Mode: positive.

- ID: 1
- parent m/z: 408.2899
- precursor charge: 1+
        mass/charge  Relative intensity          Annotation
            93.0699                   6             C7H9+
           107.0855                   4            C8H11+
           121.0648                   7            C8H9O+
           142.1227                   4          C8H16NO+
           145.1011                   2           C11H13+
           147.0804                   7          C10H11O+
           171.0805                  10          C12H11O+
           173.0962                  11          C12H13O+
           267.1741                  18 C19H23O+ loss of C8H15NO
           408.2898                 100 C27H38NO2+ (precursor)
$$$$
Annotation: Composition C27H38NO2+; not identified further. Retention 8.9 min.

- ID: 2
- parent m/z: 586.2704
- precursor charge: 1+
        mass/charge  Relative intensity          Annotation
            85.0649                 100            C5H9O+
            97.0284                  43           C5H5O2+
           109.0284                  28           C6H5O2+
           127.0390                  34           C6H7O3+
           181.0860                  64         C10H13O3+
           187.0602                  25          C8H11O5+
           205.0708                  39          C8H13O6+
           247.1176                  67         C11H19O6+
           273.2209                  19          C19H29O+
           529.3889                  18
$$$$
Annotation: C24H44NO15+; most likely C24H40O15 as [M+NH4]+. No structure assigned. Retention 8.8 min.

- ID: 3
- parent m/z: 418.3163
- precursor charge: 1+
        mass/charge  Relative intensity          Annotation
            72.0446                   3
            95.0855                   4            C7H11+
           156.1384                  66          C9H18NO+
           161.1327                   2
           174.1490                 100         C9H20NO2+
           202.1437                   3
           293.2108                   3
           321.2425                   3
           400.3049                   5 C22H42NO5+ loss of H2O
           418.3146                   5 C22H44NO6+ (precursor)
$$$$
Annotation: Ion formula probably C22H44NO6+. Another ion of the same compound would help confirm this. Retention 9.1 min.

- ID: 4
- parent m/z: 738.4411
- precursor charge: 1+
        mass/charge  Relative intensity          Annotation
            70.0654                   9            C4H8N+
            85.0285                  24           C4H5O2+
            97.0284                  14           C5H5O2+
           124.1121                   7           C8H14N+
           126.1277                   9           C8H16N+
           127.0389                   8           C6H7O3+
           157.1012                  12           C12H13+
           253.1950                  11           C19H25+
           720.4318                   8 C39H62NO11+ loss of H2O
           738.4424                 100 C39H64NO12+ (precursor)
$$$$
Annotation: C39H64NO12+; most likely C39H63NO12 as [M+H]+. No structure assigned. Retention 8.5 min.
Possible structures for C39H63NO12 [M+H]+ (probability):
  CC1CCC2(NC1)OC1CC3C4CC=C5CC(OC6OC(CO)C(O)C(OC7OC(CO)C(O)C(O)C7O)C6O)CCC5(C)C4CCC3(C)C1C2C, p=7%
  CC1CCC2(NC1)OC1CC3C4CC=C5CC(OC6OC(CO)C(OC7OC(CO)C(O)C(O)C7O)C(O)C6O)CCC5(C)C4CCC3(C)C1C2C (in silico), p=5%
  something else, p=88%

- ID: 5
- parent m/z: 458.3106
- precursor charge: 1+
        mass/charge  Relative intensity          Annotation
            85.0285                  14           C4H5O2+
            86.0601                  20           C4H8NO+
            87.0441                  17           C4H7O2+
            97.0284                  13           C5H5O2+
            98.0600                  65           C5H8NO+
           111.0804                  14           C7H11O+
           147.1379                  12          C8H19O2+
           196.1332                  33        C11H18NO2+
           214.1438                 100        C11H20NO3+
           458.3092                  22 C24H44NO7+ (precursor)
$$$$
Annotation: Ion formula probably C24H44NO7+. Retention 8.9 min.

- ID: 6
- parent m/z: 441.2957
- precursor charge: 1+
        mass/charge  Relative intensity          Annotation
            84.0445                  38           C4H6NO+
           130.0499                  83          C5H8NO3+
           147.0763                  20        C5H11N2O3+
           206.1541                  25         C13H20NO+
           277.2157                  26 C18H29O2+ loss of C5H12N2O4
           312.2527                  51 C18H34NO3+ loss of C5H7NO3
           360.2534                  34 C22H34NO3+ loss of CH7NO3
           378.2637                  20 C22H36NO4+ loss of CH5NO2
           423.2875                  20
           441.2970                 100 C23H41N2O6+ (precursor)
$$$$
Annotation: Composition C23H41N2O6+; not identified further. Retention 9.8 min.

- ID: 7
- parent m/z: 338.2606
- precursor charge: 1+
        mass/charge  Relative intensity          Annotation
            91.0543                 100             C7H7+
           210.2218                  32 C14H28N+ loss of C7H9Cl
           246.1983                   6 C14H29ClN+ loss of C7H8
           302.2837                  72 C21H36N+ loss of HCl
           338.2608                  88 C21H37ClN+ (precursor)
$$$$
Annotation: Composition C21H37ClN+; not identified further. Retention 10.0 min.

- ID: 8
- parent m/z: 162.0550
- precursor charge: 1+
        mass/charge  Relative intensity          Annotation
            89.0387                   4 C7H5+ loss of C2H3NO2
           105.0700                   2
           107.0490                   2 C7H7O+ loss of C2HNO
           116.0495                   2 C8H6N+ loss of CH2O2
           117.0334                   6 C8H5O+ loss of CH3NO
           120.0443                   2 C7H6NO+ loss of C2H2O
           134.0598                   1 C8H8NO+ loss of CO
           135.0440                  12 C8H7O2+ loss of HCN
           145.0285                   7 C9H5O2+ loss of NH3
           162.0550                 100 C9H8NO2+ (precursor)
$$$$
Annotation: Composition C9H8NO2+; not identified further. Retention 9.0 min.

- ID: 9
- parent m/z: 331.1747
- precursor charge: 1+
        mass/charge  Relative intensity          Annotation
            81.0700                  32             C6H9+
            93.0701                  22             C7H9+
            95.0856                  28            C7H11+
           121.1013                  25            C9H13+
           147.1168                  25 C11H15+ loss of C5H12O7
           155.0340                  24 C7H7O4+ loss of C9H20O3
           221.1171                  22 C13H17O3+ loss of C3H10O4
           239.1275                  22 C13H19O4+ loss of C3H8O3
           267.1221                  35 C14H19O5+ loss of C2H8O2
           295.1535                 100 C16H23O5+ loss of 2 H2O
$$$$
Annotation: C16H27O7+; most likely C16H26O7 as [M+H]+. No structure assigned. Retention 9.6 min.

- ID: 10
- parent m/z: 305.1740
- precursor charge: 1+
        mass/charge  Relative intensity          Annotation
            79.0544                  24             C6H7+
            81.0701                  22             C6H9+
            93.0699                  39             C7H9+
           105.0700                  24             C8H9+
           107.0856                  25 C8H11+ loss of C10H14O4
           109.0649                  25 C7H9O+ loss of C11H16O3
           149.0599                  28 C9H9O2+ loss of C9H16O2
           161.0598                  47
           287.1638                 100 C18H23O3+ loss of H2O
           305.1752                  62 C18H25O4+ (precursor)
$$$$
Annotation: Level 3: related to the [M+H-H2O]+ ion of 12,15-dihydroxy-7-methyl-8-oxabicyclo[11.3.0]hexadeca-2,10-dien-9-one, CC1CCCC=CC2CC(O)CC2C(O)C=CC(=O)O1, with +C2H2O (+42.0106 Da). Ion formula C18H25O4+. The link is tentative. Retention 9.6 min.

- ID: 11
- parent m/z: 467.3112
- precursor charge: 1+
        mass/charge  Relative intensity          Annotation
            79.0544                  16             C6H7+
            81.0700                  20             C6H9+
            84.0445                  55           C4H6NO+
           107.0855                  17            C8H11+
           130.0499                 100          C5H8NO3+
           147.0764                  32        C5H11N2O3+
           275.2003                  25 C18H27O2+ loss of C7H16N2O4
           358.2382                  30 C22H32NO3+ loss of C3H11NO3
           376.2485                  17 C22H34NO4+ loss of C3H9NO2
           467.3118                  77 C25H43N2O6+ (precursor)
$$$$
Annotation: Composition C25H43N2O6+; not identified further. Retention 10.3 min.

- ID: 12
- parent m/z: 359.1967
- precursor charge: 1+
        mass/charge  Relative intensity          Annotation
           144.0809                  42          C10H10N+
           168.0808                  16 C12H10N+ loss of C8H17NO4
           180.0807                  40 C13H10N+ loss of C7H17NO4
           250.1435                  36 C14H20NO3+ loss of C6H7NO
           256.2272                  17
           268.1530                  15
           286.1795                  29 C18H24NO2+ loss of C2H3NO2
           324.1589                  17 C20H22NO3+ loss of H2O + NH3
           342.1701                 100 C20H24NO4+ loss of NH3
           359.1977                  28 C20H27N2O4+ (precursor)
$$$$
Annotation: Ion formula probably C20H27N2O4+. Retention 8.9 min.

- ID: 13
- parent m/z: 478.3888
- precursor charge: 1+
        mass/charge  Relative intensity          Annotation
           136.0618                  12
           147.1168                  10           C11H15+
           161.1326                  51           C12H17+
           188.1646                  11        C10H22NO2+
           255.2105                  30           C19H27+
           273.2209                 100          C19H29O+
           317.0652                  28
           432.3474                  34 C27H46NO3+ loss of C2H6O
           460.3781                  11 C29H50NO3+ loss of H2O
           478.3891                  19 C29H52NO4+ (precursor)
$$$$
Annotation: Composition C29H52NO4+; not identified further. Class: Steroids and steroid derivatives. Retention 8.5 min.

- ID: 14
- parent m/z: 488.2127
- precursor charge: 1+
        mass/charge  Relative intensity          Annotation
            84.0445                   4
            85.0285                   5           C4H5O2+
           127.0388                   4           C6H7O3+
           130.0499                   5
           136.0618                  10
           150.0774                   5
           165.0911                  59         C10H13O2+
           205.1224                 100         C13H17O2+
           223.1328                   5         C13H19O3+
           447.3464                   4
$$$$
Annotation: C22H34NO11+; most likely C22H30O11 as [M+NH4]+. No structure assigned. Retention 9.2 min.

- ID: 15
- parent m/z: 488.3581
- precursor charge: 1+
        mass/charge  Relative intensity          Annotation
            86.0601                  47           C4H8NO+
            87.0441                  16           C4H7O2+
            95.0855                  11            C7H11+
            98.0601                  12           C5H8NO+
           130.1227                  14          C7H16NO+
           198.1488                 100        C11H20NO2+
           216.1596                  99        C11H22NO3+
           321.2424                   3
           470.3480                   6 C26H48NO6+ loss of H2O
           488.3588                  19 C26H50NO7+ (precursor)
$$$$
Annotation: Ion formula probably C26H50NO7+. Retention 9.6 min.

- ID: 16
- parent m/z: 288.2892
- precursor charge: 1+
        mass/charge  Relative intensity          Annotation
            71.0857                   1            C5H11+
            76.0760                   1          C3H10NO+
            84.0808                   1
            85.1013                   1            C6H13+
            88.0758                   1          C4H10NO+
           102.0913                  14 C5H12NO+ loss of C12H26O
           118.0864                   1 C5H12NO2+ loss of C12H26
           120.1019                  16 C5H14NO2+ loss of C12H24
           244.2634                   3 C15H34NO+ loss of C2H4O
           288.2893                 100 C17H38NO2+ (precursor)
$$$$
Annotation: C17H38NO2+; most likely C17H38NO2 as [M]+. No structure assigned. Retention 9.4 min.
Possible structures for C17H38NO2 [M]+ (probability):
  dodecyl-bis(2-hydroxyethyl)-methylazanium, CCCCCCCCCCCC[N+](C)(CCO)CCO, p=24%
  2,3-dihydroxypropyl-dodecyl-dimethylazanium, CCCCCCCCCCCC[N+](C)(C)CC(O)CO, p=16%
  something else, p=60%

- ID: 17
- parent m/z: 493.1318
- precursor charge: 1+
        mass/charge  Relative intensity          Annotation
           109.1013                   2
           136.0619                  27
           151.1116                   3
           171.0054                   5
           245.0785                 100       C12H14NaO4+
           271.0423                  19        C9H12NaO8+
           293.2096                   3
           449.1415                   6 C20H26NaO10+ loss of CO2
           493.1320                  28 C21H26NaO12+ (precursor)
$$$$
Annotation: C21H26NaO12+; most likely C21H26O12 as [M+Na]+. No structure assigned. Retention 10.5 min.
Possible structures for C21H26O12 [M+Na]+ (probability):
  CCCCOC(=O)c1ccccc1C(=O)OC1OC(COC(=O)CC(=O)O)C(O)C(O)C1O (in silico), p=14%
  something else, p=86%

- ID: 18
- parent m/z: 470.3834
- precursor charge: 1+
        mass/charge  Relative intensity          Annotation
            74.0603                   9           C3H8NO+
            81.0701                  13             C6H9+
            93.0699                   9             C7H9+
            95.0856                  15            C7H11+
           198.1488                  23        C11H20NO2+
           216.1596                  89        C11H22NO3+
           280.2630                  17 C18H34NO+ loss of C9H18O4
           298.2734                  22 C18H36NO2+ loss of C9H16O3
           452.3715                   7
           470.3848                 100 C27H52NO5+ (precursor)
$$$$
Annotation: Ion formula probably C27H52NO5+. Retention 10.4 min.

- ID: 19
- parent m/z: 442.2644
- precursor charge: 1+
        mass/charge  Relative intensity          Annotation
            73.0287                  53           C3H5O2+
            85.0285                 100           C4H5O2+
            87.0442                  30           C4H7O2+
            97.0285                  63           C5H5O2+
           102.0913                  30
           104.0706                  43
           115.0390                  25           C5H7O3+
           127.0390                  40           C6H7O3+
           133.0495                  23           C5H9O4+
           145.0496                  59           C6H9O4+
$$$$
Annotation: Composition C19H40NO10+; not identified further. Retention 9.1 min.

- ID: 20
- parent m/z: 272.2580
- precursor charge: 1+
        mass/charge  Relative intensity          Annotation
            71.0858                   1
            86.0965                   4 C5H12N+ loss of C11H22O2
           104.1069                   2
           212.2373                  43 C14H30N+ loss of C2H4O2
           214.2528                   2
           272.2581                 100 C16H34NO2+ (precursor)
$$$$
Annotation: C16H34NO2+; most likely C16H33NO2 as [M+H]+. No structure assigned. Retention 9.7 min.

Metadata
Source given for the study: Solanum lycopersicum
Mass spectrometer: Q Exactive
Preparation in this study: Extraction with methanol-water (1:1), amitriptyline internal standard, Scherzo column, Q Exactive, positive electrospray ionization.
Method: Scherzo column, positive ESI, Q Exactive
Extract: methanol-water (1:1)
Project: Tomato Endophyte Positive Mode
